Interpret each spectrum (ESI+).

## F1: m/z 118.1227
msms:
  44.0499: 100  # C2H6N+ (loss of C4H10O)
  45.0341: 60  # C2H5O+ (loss of C4H11N)
  46.0654: 23  # C2H8N+ (loss of C4H8O)
  58.0652: 28  # C3H8N+ (loss of C3H8O)
  59.0725: 26
  67.9354: 4
  68.9343: 3
  72.0809: 79  # C4H10N+ (loss of C2H6O)
  74.0966: 27  # C4H12N+ (loss of C2H4O)
  90.0908: 4
  100.1119: 64  # C6H14N+ (loss of H2O)
  118.1216: 37  # C6H16NO+ (precursor)
Call: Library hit: N,N-Diethylethanolamine; C6H15NO; [M+H]+; CCN(CC)CCO. Class: Organonitrogen compounds.

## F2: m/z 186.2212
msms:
  41.0386: 27  # C3H5+ (loss of C9H23N)
  57.0695: 38  # C4H9+ (loss of C8H19N)
  73.0637: 2
  74.0961: 31  # C4H12N+ (loss of C8H16)
  130.1582: 47  # C8H20N+ (loss of C4H8)
  186.2206: 100  # C12H28N+ (precursor)
Call: The ion is C12H28N+. Likely class: Organonitrogen compounds. Confidence 1.00.

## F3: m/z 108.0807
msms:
  41.0391: 6  # C3H5+ (loss of C4H5N)
  42.0339: 1  # C2H4N+ (loss of C5H6)
  52.0302: 1
  55.0398: 2
  65.0377: 6  # C5H5+ (loss of C2H5N)
  67.0542: 11  # C5H7+ (loss of C2H3N)
  68.0565: 2
  78.0315: 2
  79.0514: 1
  81.0560: 1
  81.0684: 2
  92.0489: 16  # C6H6N+ (loss of CH4)
  93.0543: 1
  106.0727: 2
  108.0804: 100  # C7H10N+ (precursor)
Call: The ion is C7H10N+. Likely class: Pyridines and derivatives. Confidence 1.00.

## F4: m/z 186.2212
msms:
  41.0391: 15  # C3H5+ (loss of C9H23N)
  57.0696: 21  # C4H9+ (loss of C8H19N)
  72.0818: 4
  74.0965: 17  # C4H12N+ (loss of C8H16)
  86.0949: 3
  91.0544: 3
  109.0608: 3
  128.1441: 4
  130.1586: 54  # C8H20N+ (loss of C4H8)
  186.2204: 100  # C12H28N+ (precursor)
Call: The ion is C12H28N+. Likely class: Organonitrogen compounds. Confidence 1.00.

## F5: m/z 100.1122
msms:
  41.0387: 20  # C3H5+ (loss of C3H9N)
  42.0346: 9  # C2H4N+ (loss of C4H10)
  44.0501: 100  # C2H6N+ (loss of C4H8)
  55.0542: 44  # C4H7+ (loss of C2H7N)
  55.9338: 10
  55.9447: 4
  58.0292: 56
  69.0318: 5
  70.0663: 9
  71.9300: 34
  72.0812: 44  # C4H10N+ (loss of C2H4)
  72.9370: 31
  83.0840: 11
  98.0597: 9
  100.1111: 10  # C6H14N+ (precursor)
Call: Ion C6H14N+, likely [M+H]+ of C6H13N; structure open. Confidence 0.97.
Candidates for C6H13N [M+H]+, with the chance of each: CC1CCCCN1 0.13; Cyclohexylamine, NC1CCCCC1 0.06; 2,5-dimethylpyrrolidine, CC1CCC(C)N1 0.03; not listed 0.78

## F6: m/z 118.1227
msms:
  44.0501: 100  # C2H6N+ (loss of C4H10O)
  45.0342: 39  # C2H5O+ (loss of C4H11N)
  46.0657: 17  # C2H8N+ (loss of C4H8O)
  58.0652: 19  # C3H8N+ (loss of C3H8O)
  59.0734: 29
  71.9302: 5
  72.0808: 70  # C4H10N+ (loss of C2H6O)
  74.0967: 35  # C4H12N+ (loss of C2H4O)
  90.0908: 5
  100.1119: 71  # C6H14N+ (loss of H2O)
  118.1222: 34  # C6H16NO+ (precursor)
Call: Neutral formula C6H15NO ([M+H]+); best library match N,N-Diethylethanolamine, SMILES CCN(CC)CCO. (Organonitrogen compounds).

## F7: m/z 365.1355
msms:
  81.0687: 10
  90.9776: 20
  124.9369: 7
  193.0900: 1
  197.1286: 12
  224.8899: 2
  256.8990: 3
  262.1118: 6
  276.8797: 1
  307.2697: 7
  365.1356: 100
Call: No annotation.

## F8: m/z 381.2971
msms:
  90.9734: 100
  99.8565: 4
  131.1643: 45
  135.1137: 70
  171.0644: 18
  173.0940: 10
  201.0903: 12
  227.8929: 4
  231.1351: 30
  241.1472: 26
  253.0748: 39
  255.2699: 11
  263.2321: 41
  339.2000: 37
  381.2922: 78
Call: No annotation.

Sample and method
Species: Homo sapiens
Instrument: 6545 Q-TOF LC/MS
Title: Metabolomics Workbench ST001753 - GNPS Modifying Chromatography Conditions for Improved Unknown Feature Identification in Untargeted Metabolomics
